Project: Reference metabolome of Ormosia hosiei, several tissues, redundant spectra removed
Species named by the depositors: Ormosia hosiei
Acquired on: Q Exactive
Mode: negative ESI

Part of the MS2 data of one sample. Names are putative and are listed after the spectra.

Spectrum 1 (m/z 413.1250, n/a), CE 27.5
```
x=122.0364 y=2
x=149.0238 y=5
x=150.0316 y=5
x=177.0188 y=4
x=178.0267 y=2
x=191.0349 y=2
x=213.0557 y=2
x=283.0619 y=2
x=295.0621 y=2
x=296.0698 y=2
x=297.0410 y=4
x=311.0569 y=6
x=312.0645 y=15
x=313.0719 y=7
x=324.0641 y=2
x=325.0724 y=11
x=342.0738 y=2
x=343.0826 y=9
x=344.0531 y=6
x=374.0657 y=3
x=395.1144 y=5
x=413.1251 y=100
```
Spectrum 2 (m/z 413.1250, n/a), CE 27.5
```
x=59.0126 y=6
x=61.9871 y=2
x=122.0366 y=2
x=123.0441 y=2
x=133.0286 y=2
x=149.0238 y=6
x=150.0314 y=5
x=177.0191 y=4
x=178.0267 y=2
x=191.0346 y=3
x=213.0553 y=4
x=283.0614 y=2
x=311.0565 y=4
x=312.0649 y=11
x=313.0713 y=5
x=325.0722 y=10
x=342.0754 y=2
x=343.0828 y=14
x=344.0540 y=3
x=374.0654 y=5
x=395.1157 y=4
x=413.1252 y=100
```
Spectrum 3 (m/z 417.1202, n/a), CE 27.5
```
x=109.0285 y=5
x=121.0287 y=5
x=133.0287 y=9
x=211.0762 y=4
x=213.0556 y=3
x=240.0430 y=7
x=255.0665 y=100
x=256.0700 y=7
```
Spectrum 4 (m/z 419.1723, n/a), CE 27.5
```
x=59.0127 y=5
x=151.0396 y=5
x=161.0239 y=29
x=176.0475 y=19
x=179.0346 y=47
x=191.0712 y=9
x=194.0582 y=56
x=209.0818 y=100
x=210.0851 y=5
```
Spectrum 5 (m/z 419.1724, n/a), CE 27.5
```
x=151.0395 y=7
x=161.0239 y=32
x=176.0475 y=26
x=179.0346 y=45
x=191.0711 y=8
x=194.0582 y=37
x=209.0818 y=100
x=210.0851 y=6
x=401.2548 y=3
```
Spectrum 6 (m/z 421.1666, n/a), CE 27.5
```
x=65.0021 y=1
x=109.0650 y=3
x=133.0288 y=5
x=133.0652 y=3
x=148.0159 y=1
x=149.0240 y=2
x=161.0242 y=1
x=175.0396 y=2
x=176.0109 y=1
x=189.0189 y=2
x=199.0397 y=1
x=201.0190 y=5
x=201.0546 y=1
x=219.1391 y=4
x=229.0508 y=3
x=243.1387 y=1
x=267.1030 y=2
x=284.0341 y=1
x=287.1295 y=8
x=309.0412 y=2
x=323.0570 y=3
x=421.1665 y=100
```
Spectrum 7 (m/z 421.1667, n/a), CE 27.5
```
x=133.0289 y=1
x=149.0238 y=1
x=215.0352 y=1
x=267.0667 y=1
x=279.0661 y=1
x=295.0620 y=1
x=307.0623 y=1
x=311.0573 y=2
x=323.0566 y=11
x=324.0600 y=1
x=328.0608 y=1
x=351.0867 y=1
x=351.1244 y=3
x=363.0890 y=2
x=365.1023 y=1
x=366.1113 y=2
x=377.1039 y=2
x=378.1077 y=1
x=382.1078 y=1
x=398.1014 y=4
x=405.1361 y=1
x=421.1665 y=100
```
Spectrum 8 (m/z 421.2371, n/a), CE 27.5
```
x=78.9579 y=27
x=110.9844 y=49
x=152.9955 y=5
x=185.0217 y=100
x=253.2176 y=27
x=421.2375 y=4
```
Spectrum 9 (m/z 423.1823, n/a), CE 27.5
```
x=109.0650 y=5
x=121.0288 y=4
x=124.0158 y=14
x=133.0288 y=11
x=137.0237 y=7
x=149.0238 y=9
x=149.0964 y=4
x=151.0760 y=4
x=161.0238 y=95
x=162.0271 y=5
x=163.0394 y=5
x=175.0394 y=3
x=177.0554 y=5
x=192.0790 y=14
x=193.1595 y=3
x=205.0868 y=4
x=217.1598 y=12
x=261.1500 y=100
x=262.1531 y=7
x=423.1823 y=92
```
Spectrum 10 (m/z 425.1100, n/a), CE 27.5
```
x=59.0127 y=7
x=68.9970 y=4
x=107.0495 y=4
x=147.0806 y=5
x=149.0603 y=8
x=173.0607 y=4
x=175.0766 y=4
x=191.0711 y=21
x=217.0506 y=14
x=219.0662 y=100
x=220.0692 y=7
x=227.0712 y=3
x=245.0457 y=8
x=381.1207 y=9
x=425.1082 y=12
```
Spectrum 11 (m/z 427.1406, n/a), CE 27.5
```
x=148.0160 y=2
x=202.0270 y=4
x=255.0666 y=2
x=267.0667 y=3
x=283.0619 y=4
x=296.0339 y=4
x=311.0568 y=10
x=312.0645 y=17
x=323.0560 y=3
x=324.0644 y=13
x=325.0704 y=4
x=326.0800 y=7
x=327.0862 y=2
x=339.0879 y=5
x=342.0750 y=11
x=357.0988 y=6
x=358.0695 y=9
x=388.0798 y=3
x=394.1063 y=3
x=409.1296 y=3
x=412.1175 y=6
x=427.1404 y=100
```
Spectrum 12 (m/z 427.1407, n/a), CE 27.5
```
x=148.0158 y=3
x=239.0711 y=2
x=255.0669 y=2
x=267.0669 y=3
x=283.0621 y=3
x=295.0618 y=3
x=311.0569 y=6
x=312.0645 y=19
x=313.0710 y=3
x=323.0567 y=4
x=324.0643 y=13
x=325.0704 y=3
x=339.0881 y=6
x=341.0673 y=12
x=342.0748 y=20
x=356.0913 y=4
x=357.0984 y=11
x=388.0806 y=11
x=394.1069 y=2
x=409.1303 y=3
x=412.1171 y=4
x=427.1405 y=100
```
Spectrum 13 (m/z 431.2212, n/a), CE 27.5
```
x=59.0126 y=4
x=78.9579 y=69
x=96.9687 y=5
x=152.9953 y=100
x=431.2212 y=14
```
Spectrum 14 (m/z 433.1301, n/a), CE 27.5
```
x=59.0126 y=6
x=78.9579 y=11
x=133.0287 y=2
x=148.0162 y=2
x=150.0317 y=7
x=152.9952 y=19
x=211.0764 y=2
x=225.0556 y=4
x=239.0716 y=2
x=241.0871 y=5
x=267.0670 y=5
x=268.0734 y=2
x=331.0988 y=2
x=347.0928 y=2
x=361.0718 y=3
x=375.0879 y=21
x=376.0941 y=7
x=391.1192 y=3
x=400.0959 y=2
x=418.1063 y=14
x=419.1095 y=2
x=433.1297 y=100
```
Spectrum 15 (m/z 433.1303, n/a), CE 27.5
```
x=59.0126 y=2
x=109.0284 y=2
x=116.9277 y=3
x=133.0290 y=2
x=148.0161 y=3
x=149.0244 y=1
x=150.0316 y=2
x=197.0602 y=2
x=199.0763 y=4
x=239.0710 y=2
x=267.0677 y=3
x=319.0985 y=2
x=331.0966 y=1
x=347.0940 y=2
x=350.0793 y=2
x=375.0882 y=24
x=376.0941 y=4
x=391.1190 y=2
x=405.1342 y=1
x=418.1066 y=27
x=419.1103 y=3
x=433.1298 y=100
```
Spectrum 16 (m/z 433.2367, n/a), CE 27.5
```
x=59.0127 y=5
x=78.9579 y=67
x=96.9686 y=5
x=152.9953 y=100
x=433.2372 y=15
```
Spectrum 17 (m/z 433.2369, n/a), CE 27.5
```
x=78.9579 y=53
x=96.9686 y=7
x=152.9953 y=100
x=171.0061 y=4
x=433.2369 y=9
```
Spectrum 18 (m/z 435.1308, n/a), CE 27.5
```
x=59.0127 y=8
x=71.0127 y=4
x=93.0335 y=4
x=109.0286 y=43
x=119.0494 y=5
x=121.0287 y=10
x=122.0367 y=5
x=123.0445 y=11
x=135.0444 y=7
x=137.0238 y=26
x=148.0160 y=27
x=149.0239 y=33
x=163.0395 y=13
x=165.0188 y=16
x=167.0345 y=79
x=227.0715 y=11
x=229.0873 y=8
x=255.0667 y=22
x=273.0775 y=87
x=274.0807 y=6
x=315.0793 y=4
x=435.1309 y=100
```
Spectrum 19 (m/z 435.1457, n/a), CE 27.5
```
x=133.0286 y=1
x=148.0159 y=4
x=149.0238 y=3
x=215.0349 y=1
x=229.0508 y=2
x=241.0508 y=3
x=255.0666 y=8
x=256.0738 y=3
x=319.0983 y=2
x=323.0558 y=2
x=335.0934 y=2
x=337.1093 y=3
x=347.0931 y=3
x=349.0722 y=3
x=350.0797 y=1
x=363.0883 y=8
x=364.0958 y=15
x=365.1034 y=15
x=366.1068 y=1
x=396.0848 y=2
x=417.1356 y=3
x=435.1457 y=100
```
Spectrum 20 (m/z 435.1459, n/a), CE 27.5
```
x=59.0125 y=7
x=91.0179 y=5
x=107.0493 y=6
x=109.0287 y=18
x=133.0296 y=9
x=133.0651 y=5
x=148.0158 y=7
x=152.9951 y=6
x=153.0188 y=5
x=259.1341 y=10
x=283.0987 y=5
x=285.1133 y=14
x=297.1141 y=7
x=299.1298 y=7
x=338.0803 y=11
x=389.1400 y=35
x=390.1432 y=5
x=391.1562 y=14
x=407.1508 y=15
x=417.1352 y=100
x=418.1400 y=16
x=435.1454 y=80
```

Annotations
1 (413.1250): The ion is C22H21O8-.
2 (413.1250): The ion is C22H21O8-.
3 (417.1202): C21H21O9-; most likely C21H22O9 as [M-H]-. No structure assigned.
4 (419.1723): The ion is C22H27O8-.
5 (419.1724): The ion is C22H27O8-.
6 (421.1666): Level 2: 8-prenylluteone | C25H26O6 | [M-H]- | CC(C)=CCc1c(O)c(CC=C(C)C)c2occ(-c3ccc(O)cc3O)c(=O)c2c1O. Class: Phenylpropanoids and polyketides / Isoflavonoids.
7 (421.1667): Peaks explained: 351.1244 C21H19O5-, 323.0566 C18H11O6-. C25H25O6-; most likely C25H26O6 as [M-H]-. No structure assigned. Class: Isoflavonoids. Confidence 1.00.
Ranked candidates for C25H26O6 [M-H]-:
0.25 CC(C)=CCc1c(O)c(CC=C(C)C)c2occ(-c3ccc(O)c(O)c3)c(=O)c2c1O
0.75 not listed
8 (421.2371): C20H38O7P-; most likely C20H39O7P as [M-H]-. No structure assigned. Class: Glycerophospholipids.
Ranked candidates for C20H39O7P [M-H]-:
0.17 CCCCCCC=CCCCCCCCC(=O)OCC(O)COP(=O)(O)OC (in silico)
0.83 not listed
9 (423.1823): Main product ions: 261.1500 C16H21O3-, 217.1598 C15H21O-, 161.0238 C9H5O3-, 133.0288 C8H5O2-. Putatively Orientanol E (C25H28O6, [M-H]-): Oc1c(CC=C(C)C)c(O)c(CC=C(C)C)c2c1C(=O)C(c1ccc(O)cc1O)CO2. Compound class: Isoflavonoids.
10 (425.1100): C19H21O11-; most likely C19H22O11 as [M-H]-. No structure assigned. Class: Organooxygen compounds.
11 (427.1406): Assigned ions: 357.0988 C19H17O7-, 339.0879 C19H15O6-, 311.0568 C17H11O6-, 283.0619 C16H11O5-. The ion is C23H23O8-. Confidence 0.99.
12 (427.1407): The ion is C23H23O8-.
13 (431.2212): Lipid LPA 18:3 (C21H37O7P, [M-H]-); chains and positions are not fixed.
14 (433.1301): Assigned ions: 375.0879 C22H15O6-, 267.0670 C16H11O4-, 241.0871 C15H13O3-, 225.0556 C14H9O3-. C25H21O7-; most likely C25H22O7 as [M-H]-. No structure assigned. Confidence 0.93.
15 (433.1303): C25H21O7-; most likely C25H22O7 as [M-H]-. No structure assigned.
16 (433.2367): C21H38O7P-; most likely C21H39O7P as [M-H]-. No structure assigned. Class: Glycerophospholipids. Confidence 1.00.
17 (433.2369): C21H38O7P-; most likely C21H39O7P as [M-H]-. No structure assigned. Class: Glycerophospholipids.
18 (435.1308): Assigned ions: 273.0775 C15H13O5-, 167.0345 C8H7O4-, 149.0239 C8H5O3-, 109.0286 C6H5O2-. C21H23O10-; most likely C21H24O10 as [M-H]-. No structure assigned. Confidence 1.00.
19 (435.1457): Fragment formulas: 365.1034 C21H17O6-, 255.0666 C15H11O4-. The ion is C25H23O7-. Confidence 0.90.
20 (435.1459): C25H24O7, [M-H]-: Erysenegalensein J or an isomer (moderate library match). CC(C)=CCc1c2c(c(O)c3c1OC1Oc4cc(O)ccc4C1(O)C3=O)C=CC(C)(C)O2. (Phenylpropanoids and polyketides / Isoflavonoids)
